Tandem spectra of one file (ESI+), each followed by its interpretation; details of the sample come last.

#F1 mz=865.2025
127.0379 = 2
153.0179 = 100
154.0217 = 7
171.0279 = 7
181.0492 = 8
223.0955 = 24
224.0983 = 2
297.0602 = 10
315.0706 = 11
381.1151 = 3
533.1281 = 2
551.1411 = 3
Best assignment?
The ion is C38H41O23+. RT = 259 s.
Peaks: m/z 153.0179 C7H5O4+ | m/z 171.0279 C7H7O5+ | m/z 181.0492 C9H9O4+ | m/z 223.0955 C12H15O4+ | m/z 297.0602 C13H13O8+ | m/z 315.0706 C13H15O9+

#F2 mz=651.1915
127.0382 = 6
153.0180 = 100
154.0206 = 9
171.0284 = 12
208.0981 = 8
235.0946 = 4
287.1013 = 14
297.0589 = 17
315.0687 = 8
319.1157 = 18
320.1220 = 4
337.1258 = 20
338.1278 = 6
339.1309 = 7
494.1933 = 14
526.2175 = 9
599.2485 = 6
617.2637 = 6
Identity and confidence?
The ion is C30H35O16+. RT = 278 s.
Peaks: m/z 127.0382 C6H7O3+ | m/z 153.0180 C7H5O4+ | m/z 171.0284 C7H7O5+ | m/z 297.0589 C13H13O8+ | m/z 319.1157 C17H19O6+ | m/z 494.1933 C28H30O8+•

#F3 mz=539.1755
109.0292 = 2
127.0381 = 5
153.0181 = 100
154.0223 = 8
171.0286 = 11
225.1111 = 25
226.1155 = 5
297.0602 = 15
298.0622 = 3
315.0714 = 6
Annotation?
Ion C25H31O13+, likely [M+H]+ of C25H30O13; structure open. RT = 292 s.
Peaks: m/z 127.0381 C6H7O3+ | m/z 153.0181 C7H5O4+ | m/z 171.0286 C7H7O5+ | m/z 225.1111 C12H17O4+ | m/z 297.0602 C13H13O8+ | m/z 315.0714 C13H15O9+

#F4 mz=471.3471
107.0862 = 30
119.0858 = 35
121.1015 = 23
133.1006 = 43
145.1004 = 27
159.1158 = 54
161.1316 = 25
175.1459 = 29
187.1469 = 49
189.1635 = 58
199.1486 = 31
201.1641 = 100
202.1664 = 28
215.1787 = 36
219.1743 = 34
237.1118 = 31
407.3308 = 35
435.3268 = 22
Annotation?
Ion C30H47O4+, likely [M+H]+ of C30H46O4; structure open. RT = 366 s.
Chance of each structure: CC1(C)CCC2(C(=O)O)CCC3(C)C(=CCC4C5(C)CCC(=O)C(C)(CO)C5CCC43C)C2C1 as [M+H]+ 8% | C=C(C)C1CCC2(C(=O)O)CCC3(C)C(CCC4C5(C)CCC(=O)C(C)(C)C5C(O)CC43C)C12 as [M+H]+ 7% | Asiatic Acid, CC1CCC2(C(=O)O)CCC3(C)C(=CCC4C5(C)CC(O)C(O)C(C)(CO)C5CCC43C)C2C1C as [M+H-H2O]+ 3% | something else 82%
Peaks: m/z 107.0862 C8H11+ | m/z 119.0858 C9H11+ | m/z 121.1015 C9H13+ | m/z 133.1006 C10H13+ | m/z 145.1004 C11H13+ | m/z 159.1158 C12H15+ | m/z 161.1316 C12H17+ | m/z 187.1469 C14H19+ | m/z 189.1635 C14H21+ | m/z 199.1486 C15H19+ | m/z 201.1641 C15H21+ | m/z 215.1787 C16H23+ | m/z 219.1743 C15H23O+ | m/z 237.1118 C13H17O4+ | m/z 407.3308 C29H43O+ | m/z 435.3268 C30H43O2+

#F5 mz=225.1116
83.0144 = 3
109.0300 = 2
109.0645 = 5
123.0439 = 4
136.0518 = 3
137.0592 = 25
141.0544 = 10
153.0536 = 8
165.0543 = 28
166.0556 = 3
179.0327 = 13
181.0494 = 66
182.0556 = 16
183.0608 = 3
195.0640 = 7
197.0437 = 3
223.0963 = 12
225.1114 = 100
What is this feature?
Ion C12H17O4+, likely [M+H]+ of C12H16O4; structure open. RT = 289 s.
Peaks: m/z 109.0645 C7H9O+ | m/z 123.0439 C7H7O2+ | m/z 137.0592 C8H9O2+ | m/z 141.0544 C7H9O3+ | m/z 153.0536 C8H9O3+ | m/z 165.0543 C9H9O3+ | m/z 181.0494 C9H9O4+ | m/z 195.0640 C10H11O4+ | m/z 225.1114 C12H17O4+ precursor

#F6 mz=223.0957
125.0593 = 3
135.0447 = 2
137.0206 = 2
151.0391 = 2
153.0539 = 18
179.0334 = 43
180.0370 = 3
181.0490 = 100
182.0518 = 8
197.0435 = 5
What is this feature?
Ion C12H15O4+, likely [M+H]+ of C12H14O4; structure open. RT = 280 s.
Peaks: m/z 153.0539 C8H9O3+ | m/z 179.0334 C9H7O4+ | m/z 181.0490 C9H9O4+

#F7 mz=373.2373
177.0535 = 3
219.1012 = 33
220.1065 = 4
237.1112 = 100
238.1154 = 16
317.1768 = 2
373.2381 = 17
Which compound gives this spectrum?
The ion is C23H33O4+. RT = 367 s.
Peaks: m/z 219.1012 C13H15O3+ | m/z 237.1112 C13H17O4+ | m/z 373.2381 C23H33O4+ precursor

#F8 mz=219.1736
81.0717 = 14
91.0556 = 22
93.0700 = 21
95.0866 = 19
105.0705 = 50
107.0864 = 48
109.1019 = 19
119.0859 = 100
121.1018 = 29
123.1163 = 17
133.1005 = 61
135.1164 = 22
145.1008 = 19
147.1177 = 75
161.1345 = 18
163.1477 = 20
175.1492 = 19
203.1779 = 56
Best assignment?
The ion is C15H23O+. RT = 321 s.
Peaks: m/z 93.0700 C7H9+ | m/z 105.0705 C8H9+ | m/z 109.1019 C8H13+ | m/z 119.0859 C9H11+ | m/z 121.1018 C9H13+ | m/z 123.1163 C9H15+ | m/z 133.1005 C10H13+ | m/z 135.1164 C10H15+ | m/z 145.1008 C11H13+ | m/z 163.1477 C12H19+

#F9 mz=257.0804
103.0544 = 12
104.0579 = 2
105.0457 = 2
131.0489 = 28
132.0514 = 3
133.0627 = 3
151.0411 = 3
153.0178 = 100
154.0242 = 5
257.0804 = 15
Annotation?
[M+H]+ of Pinocembrin (C15H12O4); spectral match. O=C1CC(c2ccccc2)Oc2cc(O)cc(O)c21. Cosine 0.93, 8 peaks. RT = 343 s.
Peaks: m/z 103.0544 C8H7+ | m/z 131.0489 C9H7O+ | m/z 153.0178 C7H5O4+ | m/z 257.0804 C15H13O4+ precursor

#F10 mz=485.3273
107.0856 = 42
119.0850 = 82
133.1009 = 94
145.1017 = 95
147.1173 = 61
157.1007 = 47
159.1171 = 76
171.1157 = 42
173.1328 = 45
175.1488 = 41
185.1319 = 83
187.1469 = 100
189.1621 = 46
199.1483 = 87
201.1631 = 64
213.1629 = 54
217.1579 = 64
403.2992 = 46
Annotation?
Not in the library, but it fragments like Dumortierigenin (CC1(C)CC(O)C23CC(OC2=O)C2(C)C(=CCC4C5(C)CCC(O)C(C)(C)C5CCC42C)C3C1) offset by +13.9793 = +O -H2. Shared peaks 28, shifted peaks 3. Formula C30H44O5, [M+H]+. The formula is firmer than the structure. RT = 324 s.
Peaks: m/z 107.0856 C8H11+ | m/z 119.0850 C9H11+ | m/z 133.1009 C10H13+ | m/z 145.1017 C11H13+ | m/z 147.1173 C11H15+ | m/z 157.1007 C12H13+ | m/z 159.1171 C12H15+ | m/z 171.1157 C13H15+ | m/z 173.1328 C13H17+ | m/z 175.1488 C13H19+ | m/z 185.1319 C14H17+ | m/z 187.1469 C14H19+ | m/z 199.1483 C15H19+ | m/z 201.1631 C15H21+ | m/z 213.1629 C16H21+ | m/z 217.1579 C15H21O+

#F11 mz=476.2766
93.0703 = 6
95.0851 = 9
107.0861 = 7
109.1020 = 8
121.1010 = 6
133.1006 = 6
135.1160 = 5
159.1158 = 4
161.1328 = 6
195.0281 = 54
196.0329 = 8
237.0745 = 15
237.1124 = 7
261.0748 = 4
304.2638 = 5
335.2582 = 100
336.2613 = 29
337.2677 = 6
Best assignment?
lysophosphatidylethanolamine; LPE 18:3; C23H42NO7P; [M+H]+. RT = 383 s.
Peaks: m/z 93.0703 C7H9+ | m/z 95.0851 C7H11+ | m/z 107.0861 C8H11+ | m/z 109.1020 C8H13+ | m/z 121.1010 C9H13+ | m/z 133.1006 C10H13+ | m/z 135.1160 C10H15+ | m/z 161.1328 C12H17+ | m/z 237.1124 C13H17O4+ | m/z 304.2638 C20H34NO+ | m/z 335.2582 C21H35O3+

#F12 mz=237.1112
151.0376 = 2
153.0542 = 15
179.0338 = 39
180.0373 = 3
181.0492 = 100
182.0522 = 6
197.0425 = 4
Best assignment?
Ion C13H17O4+, likely [M+H]+ of C13H16O4; structure open. Class: Organooxygen compounds. RT = 301 s.
Chance of each structure for C13H16O4 [M+H]+: CC(C)=CCc1c(O)c(C)c(O)c(C=O)c1O (in silico) 20% | 2,4-dihydroxy-6-methoxy-3-(3-methylbut-2-enyl)benzaldehyde, COc1cc(O)c(CC=C(C)C)c(O)c1C=O 5% | something else 75%
Peaks: m/z 153.0542 C8H9O3+ | m/z 179.0338 C9H7O4+ | m/z 181.0492 C9H9O4+

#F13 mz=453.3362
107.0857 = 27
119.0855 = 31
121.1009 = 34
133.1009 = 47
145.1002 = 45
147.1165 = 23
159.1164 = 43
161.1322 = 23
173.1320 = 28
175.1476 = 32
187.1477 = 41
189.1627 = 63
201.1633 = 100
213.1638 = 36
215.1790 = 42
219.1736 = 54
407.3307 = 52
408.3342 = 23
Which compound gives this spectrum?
The ion is C30H45O3+. RT = 366 s.
Peaks: m/z 107.0857 C8H11+ | m/z 119.0855 C9H11+ | m/z 121.1009 C9H13+ | m/z 133.1009 C10H13+ | m/z 145.1002 C11H13+ | m/z 147.1165 C11H15+ | m/z 159.1164 C12H15+ | m/z 161.1322 C12H17+ | m/z 173.1320 C13H17+ | m/z 175.1476 C13H19+ | m/z 187.1477 C14H19+ | m/z 189.1627 C14H21+ | m/z 201.1633 C15H21+ | m/z 213.1638 C16H21+ | m/z 215.1790 C16H23+ | m/z 219.1736 C15H23O+ | m/z 407.3307 C29H43O+

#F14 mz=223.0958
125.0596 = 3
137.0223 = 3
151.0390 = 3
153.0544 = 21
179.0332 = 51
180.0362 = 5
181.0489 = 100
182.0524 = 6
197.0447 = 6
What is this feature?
The ion is C12H15O4+. RT = 312 s.
Peaks: m/z 153.0544 C8H9O3+ | m/z 179.0332 C9H7O4+ | m/z 181.0489 C9H9O4+

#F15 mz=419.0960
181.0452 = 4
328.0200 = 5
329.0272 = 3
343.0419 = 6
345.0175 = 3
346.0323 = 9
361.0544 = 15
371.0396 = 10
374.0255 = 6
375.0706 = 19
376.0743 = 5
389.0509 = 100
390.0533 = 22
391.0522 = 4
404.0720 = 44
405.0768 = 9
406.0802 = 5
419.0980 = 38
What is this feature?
The ion is C20H19O10+. RT = 347 s.
Peaks: m/z 361.0544 C17H13O9+ | m/z 371.0396 C18H11O9+ | m/z 375.0706 C18H15O9+ | m/z 389.0509 C18H13O10+ | m/z 404.0720 C19H16O10+• | m/z 419.0980 C20H19O10+ precursor

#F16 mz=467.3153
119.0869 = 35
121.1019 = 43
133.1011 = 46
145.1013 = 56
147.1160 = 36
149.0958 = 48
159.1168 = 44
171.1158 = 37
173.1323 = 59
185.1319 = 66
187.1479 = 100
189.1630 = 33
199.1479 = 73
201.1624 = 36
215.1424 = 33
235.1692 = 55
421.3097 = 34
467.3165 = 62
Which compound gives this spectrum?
The ion is C30H43O4+. RT = 324 s.
Chance of each structure for C30H44O5 [M+H-H2O]+: Fupenzic acid, CC1CCC2(C(=O)O)CCC3(C)C(=CCC4C5(C)C=C(O)C(=O)C(C)(C)C5CCC43C)C2C1(C)O 11% | something else 89%
Peaks: m/z 121.1019 C9H13+ | m/z 133.1011 C10H13+ | m/z 145.1013 C11H13+ | m/z 147.1160 C11H15+ | m/z 149.0958 C10H13O+ | m/z 159.1168 C12H15+ | m/z 171.1158 C13H15+ | m/z 173.1323 C13H17+ | m/z 185.1319 C14H17+ | m/z 187.1479 C14H19+ | m/z 189.1630 C14H21+ | m/z 199.1479 C15H19+ | m/z 215.1424 C15H19O+ | m/z 235.1692 C15H23O2+ | m/z 421.3097 C29H41O2+ | m/z 467.3165 C30H43O4+ precursor

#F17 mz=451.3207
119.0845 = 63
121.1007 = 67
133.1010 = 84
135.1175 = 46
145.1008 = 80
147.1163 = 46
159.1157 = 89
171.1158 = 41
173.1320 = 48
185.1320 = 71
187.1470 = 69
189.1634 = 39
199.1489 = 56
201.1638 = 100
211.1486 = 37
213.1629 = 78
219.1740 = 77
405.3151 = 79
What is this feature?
The ion is C30H43O3+. RT = 352 s.
Peaks: m/z 119.0845 C9H11+ | m/z 121.1007 C9H13+ | m/z 133.1010 C10H13+ | m/z 135.1175 C10H15+ | m/z 145.1008 C11H13+ | m/z 147.1163 C11H15+ | m/z 159.1157 C12H15+ | m/z 171.1158 C13H15+ | m/z 173.1320 C13H17+ | m/z 185.1320 C14H17+ | m/z 187.1470 C14H19+ | m/z 189.1634 C14H21+ | m/z 201.1638 C15H21+ | m/z 211.1486 C16H19+ | m/z 213.1629 C16H21+ | m/z 219.1740 C15H23O+ | m/z 405.3151 C29H41O+

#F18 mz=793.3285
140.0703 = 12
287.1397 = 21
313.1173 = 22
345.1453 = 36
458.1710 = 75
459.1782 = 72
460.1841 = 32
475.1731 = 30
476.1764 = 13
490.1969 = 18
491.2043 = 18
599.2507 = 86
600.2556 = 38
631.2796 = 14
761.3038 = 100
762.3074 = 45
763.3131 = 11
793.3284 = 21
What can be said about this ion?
Ion C40H49N4O13+, likely [M+H]+ of C40H48N4O13; structure open. Class: Tetrapyrroles and derivatives. RT = 294 s.
Peaks: m/z 140.0703 C7H10NO2+ | m/z 287.1397 C16H19N2O3+ | m/z 313.1173 C17H17N2O4+ | m/z 345.1453 C18H21N2O5+ | m/z 458.1710 C26H24N3O5+ | m/z 459.1782 C28H27O6+ | m/z 490.1969 C27H28N3O6+ | m/z 491.2043 C29H31O7+ | m/z 761.3038 C39H45N4O12+ | m/z 793.3284 C40H49N4O13+ precursor

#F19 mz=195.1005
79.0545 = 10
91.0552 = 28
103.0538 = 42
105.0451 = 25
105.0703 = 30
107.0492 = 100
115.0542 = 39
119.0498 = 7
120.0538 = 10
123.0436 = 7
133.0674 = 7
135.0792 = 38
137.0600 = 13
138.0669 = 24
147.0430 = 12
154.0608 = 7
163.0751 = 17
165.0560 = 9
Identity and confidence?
Ion C11H15O3+, likely [M+H]+ of C11H14O3; structure open. Class: Phenols. RT = 316 s.
Chance of each structure for C11H14O3 [M+H]+: 2,6-Dimethoxy-4-(1-propenyl)phenol, CC=Cc1cc(OC)c(O)c(OC)c1 32% | 2,4-dimethoxy-6-[(E)-prop-1-enyl]phenol, CC=Cc1cc(OC)cc(OC)c1O 4% | something else 64%
Peaks: m/z 79.0545 C6H7+ | m/z 103.0538 C8H7+ | m/z 105.0703 C8H9+ | m/z 107.0492 C7H7O+ | m/z 115.0542 C9H7+ | m/z 119.0498 C8H7O+ | m/z 123.0436 C7H7O2+ | m/z 137.0600 C8H9O2+ | m/z 138.0669 C8H10O2+• | m/z 147.0430 C9H7O2+ | m/z 163.0751 C10H11O2+

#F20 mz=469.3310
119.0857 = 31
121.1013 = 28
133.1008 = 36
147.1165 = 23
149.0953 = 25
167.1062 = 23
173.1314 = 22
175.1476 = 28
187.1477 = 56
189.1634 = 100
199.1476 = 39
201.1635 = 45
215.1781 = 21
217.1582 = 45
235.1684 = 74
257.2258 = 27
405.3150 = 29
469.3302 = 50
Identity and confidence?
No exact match. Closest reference: 3-Hydroxy-11-ursen-28,13-olide, CC1CCC23CCC4(C)C5(C)CCC6C(C)(C)C(O)CCC6(C)C5C=CC4(OC2=O)C3C1C ([M+H-H2O]+ 437.3414), shifted by +31.9898 (+O2). 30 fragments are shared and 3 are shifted. That gives C30H45O4+. The scaffold is a hypothesis. RT = 339 s.
Peaks: m/z 119.0857 C9H11+ | m/z 121.1013 C9H13+ | m/z 133.1008 C10H13+ | m/z 147.1165 C11H15+ | m/z 167.1062 C10H15O2+ | m/z 173.1314 C13H17+ | m/z 175.1476 C13H19+ | m/z 187.1477 C14H19+ | m/z 189.1634 C14H21+ | m/z 199.1476 C15H19+ | m/z 201.1635 C15H21+ | m/z 215.1781 C16H23+ | m/z 235.1684 C15H23O2+ | m/z 469.3302 C30H45O4+ precursor

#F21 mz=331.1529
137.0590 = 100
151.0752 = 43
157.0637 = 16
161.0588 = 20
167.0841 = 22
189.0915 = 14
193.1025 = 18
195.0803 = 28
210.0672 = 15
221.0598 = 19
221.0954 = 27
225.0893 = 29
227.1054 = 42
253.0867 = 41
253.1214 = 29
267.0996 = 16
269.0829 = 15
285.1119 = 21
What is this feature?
The ion is C19H23O5+. RT = 240 s.
Peaks: m/z 137.0590 C8H9O2+ | m/z 151.0752 C9H11O2+ | m/z 157.0637 C11H9O+ | m/z 161.0588 C10H9O2+ | m/z 189.0915 C12H13O2+ | m/z 195.0803 C14H11O+ | m/z 210.0672 C14H10O2+• | m/z 221.0954 C16H13O+ | m/z 227.1054 C15H15O2+ | m/z 253.0867 C16H13O3+ | m/z 253.1214 C17H17O2+ | m/z 285.1119 C17H17O4+

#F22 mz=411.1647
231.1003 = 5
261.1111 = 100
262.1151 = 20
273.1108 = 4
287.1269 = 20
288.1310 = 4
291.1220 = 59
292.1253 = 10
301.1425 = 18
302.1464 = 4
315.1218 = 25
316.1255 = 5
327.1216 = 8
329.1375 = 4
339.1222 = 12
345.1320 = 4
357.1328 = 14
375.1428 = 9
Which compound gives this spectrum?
Ion C20H27O9+, likely [M+H]+ of C20H26O9; structure open. RT = 267 s.
Chance of each structure for C20H26O9 [M+H]+: CCC(C)c1cc(=O)c2c(O)c(C3OC(CO)C(O)C(O)C3O)c(OC)cc2o1 (in silico) 12% | COc1cc2oc(CC(C)O)cc(=O)c2c(C)c1C1OC(CO)C(O)C(O)C1O 3% | something else 85%
Peaks: m/z 231.1003 C14H15O3+ | m/z 261.1111 C15H17O4+ | m/z 273.1108 C16H17O4+ | m/z 287.1269 C17H19O4+ | m/z 291.1220 C16H19O5+ | m/z 301.1425 C18H21O4+ | m/z 315.1218 C18H19O5+ | m/z 327.1216 C19H19O5+ | m/z 339.1222 C20H19O5+ | m/z 345.1320 C19H21O6+ | m/z 357.1328 C20H21O6+ | m/z 375.1428 C20H23O7+

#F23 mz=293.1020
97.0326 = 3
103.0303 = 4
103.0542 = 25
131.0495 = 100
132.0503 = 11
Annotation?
The ion is C15H17O6+. RT = 288 s.
Chance of each structure for C15H18O7 [M+H-H2O]+: 1-O-trans-cinnamoyl-beta-D-glucopyranose, O=C(C=Cc1ccccc1)OC1OC(CO)C(O)C(O)C1O 7% | t-Cinnamoyl glucose, O=C(C=Cc1ccccc1)OCC1OC(O)C(O)C(O)C1O 7% | something else 86%
Peaks: m/z 103.0542 C8H7+ | m/z 131.0495 C9H7O+

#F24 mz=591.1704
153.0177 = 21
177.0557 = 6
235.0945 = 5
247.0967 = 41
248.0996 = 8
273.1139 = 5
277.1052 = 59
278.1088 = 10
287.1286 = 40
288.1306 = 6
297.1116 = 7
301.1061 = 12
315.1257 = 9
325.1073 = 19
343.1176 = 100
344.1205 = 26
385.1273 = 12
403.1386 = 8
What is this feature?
Ion C28H31O14+, likely [M+H]+ of C28H30O14; structure open. RT = 306 s.
Peaks: m/z 153.0177 C7H5O4+ | m/z 247.0967 C14H15O4+ | m/z 287.1286 C17H19O4+ | m/z 297.1116 C18H17O4+ | m/z 301.1061 C17H17O5+ | m/z 325.1073 C19H17O5+ | m/z 343.1176 C19H19O6+ | m/z 385.1273 C21H21O7+ | m/z 403.1386 C21H23O8+

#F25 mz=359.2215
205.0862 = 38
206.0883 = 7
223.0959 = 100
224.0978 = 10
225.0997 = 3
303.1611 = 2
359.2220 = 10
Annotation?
The ion is C22H31O4+. RT = 346 s.
Peaks: m/z 205.0862 C12H13O3+ | m/z 223.0959 C12H15O4+ | m/z 359.2220 C22H31O4+ precursor

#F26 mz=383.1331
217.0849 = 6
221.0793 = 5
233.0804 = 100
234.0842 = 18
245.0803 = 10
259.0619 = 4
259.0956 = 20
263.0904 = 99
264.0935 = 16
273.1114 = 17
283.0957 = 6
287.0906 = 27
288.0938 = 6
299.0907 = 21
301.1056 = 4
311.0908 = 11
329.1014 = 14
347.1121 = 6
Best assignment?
Ion C18H23O9+, likely [M+H]+ of C18H22O9; structure open. Class: Organooxygen compounds. RT = 237 s.
Chance of each structure for C18H22O9 [M+H]+: CC(C)c1cc(=O)c2c(O)cc(O)c(C3OC(CO)C(O)C(O)C3O)c2o1 10% | CC(C)c1cc(=O)c2c(O)c(C3OC(CO)C(O)C(O)C3O)c(O)cc2o1 4% | something else 86%
Peaks: m/z 217.0849 C13H13O3+ | m/z 233.0804 C13H13O4+ | m/z 245.0803 C14H13O4+ | m/z 259.0956 C15H15O4+ | m/z 263.0904 C14H15O5+ | m/z 273.1114 C16H17O4+ | m/z 283.0957 C17H15O4+ | m/z 287.0906 C16H15O5+ | m/z 299.0907 C17H15O5+ | m/z 301.1056 C17H17O5+ | m/z 311.0908 C18H15O5+ | m/z 329.1014 C18H17O6+ | m/z 347.1121 C18H19O7+

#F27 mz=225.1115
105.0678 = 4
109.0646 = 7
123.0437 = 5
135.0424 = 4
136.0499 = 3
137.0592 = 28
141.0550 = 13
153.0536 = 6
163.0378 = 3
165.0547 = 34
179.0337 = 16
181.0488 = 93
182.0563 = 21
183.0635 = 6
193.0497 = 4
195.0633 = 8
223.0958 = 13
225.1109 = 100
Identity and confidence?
Ion C12H17O4+, likely [M+H]+ of C12H16O4; structure open. Class: Organooxygen compounds. RT = 340 s.
Peaks: m/z 109.0646 C7H9O+ | m/z 123.0437 C7H7O2+ | m/z 137.0592 C8H9O2+ | m/z 141.0550 C7H9O3+ | m/z 153.0536 C8H9O3+ | m/z 165.0547 C9H9O3+ | m/z 181.0488 C9H9O4+ | m/z 182.0563 C9H10O4+• | m/z 225.1109 C12H17O4+ precursor

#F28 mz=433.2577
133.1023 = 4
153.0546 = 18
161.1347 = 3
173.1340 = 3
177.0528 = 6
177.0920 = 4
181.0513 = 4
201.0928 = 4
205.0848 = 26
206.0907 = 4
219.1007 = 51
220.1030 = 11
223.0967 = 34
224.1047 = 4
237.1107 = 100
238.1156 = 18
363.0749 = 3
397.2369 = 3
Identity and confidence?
The ion is C25H37O6+. RT = 369 s.
Peaks: m/z 153.0546 C8H9O3+ | m/z 205.0848 C12H13O3+ | m/z 219.1007 C13H15O3+ | m/z 223.0967 C12H15O4+ | m/z 237.1107 C13H17O4+

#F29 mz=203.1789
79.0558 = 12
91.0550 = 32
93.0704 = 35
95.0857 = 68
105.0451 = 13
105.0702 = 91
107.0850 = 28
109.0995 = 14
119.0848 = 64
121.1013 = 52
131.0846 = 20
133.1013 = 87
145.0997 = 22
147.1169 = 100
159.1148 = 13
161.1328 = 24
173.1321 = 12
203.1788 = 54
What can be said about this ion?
The ion is C15H23+. RT = 337 s.
Peaks: m/z 91.0550 C7H7+ | m/z 93.0704 C7H9+ | m/z 95.0857 C7H11+ | m/z 105.0702 C8H9+ | m/z 107.0850 C8H11+ | m/z 119.0848 C9H11+ | m/z 121.1013 C9H13+ | m/z 131.0846 C10H11+ | m/z 133.1013 C10H13+ | m/z 147.1169 C11H15+ | m/z 161.1328 C12H17+ | m/z 173.1321 C13H17+ | m/z 203.1788 C15H23+ precursor

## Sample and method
Source given for the study: food metagenome
Mass spectrometer: maXis
Material: Red Guava
Treatment: raw
Method: dilution 1x
Extract: ethanol
Data set: GFOP - Food - Plate16 fruit/veg
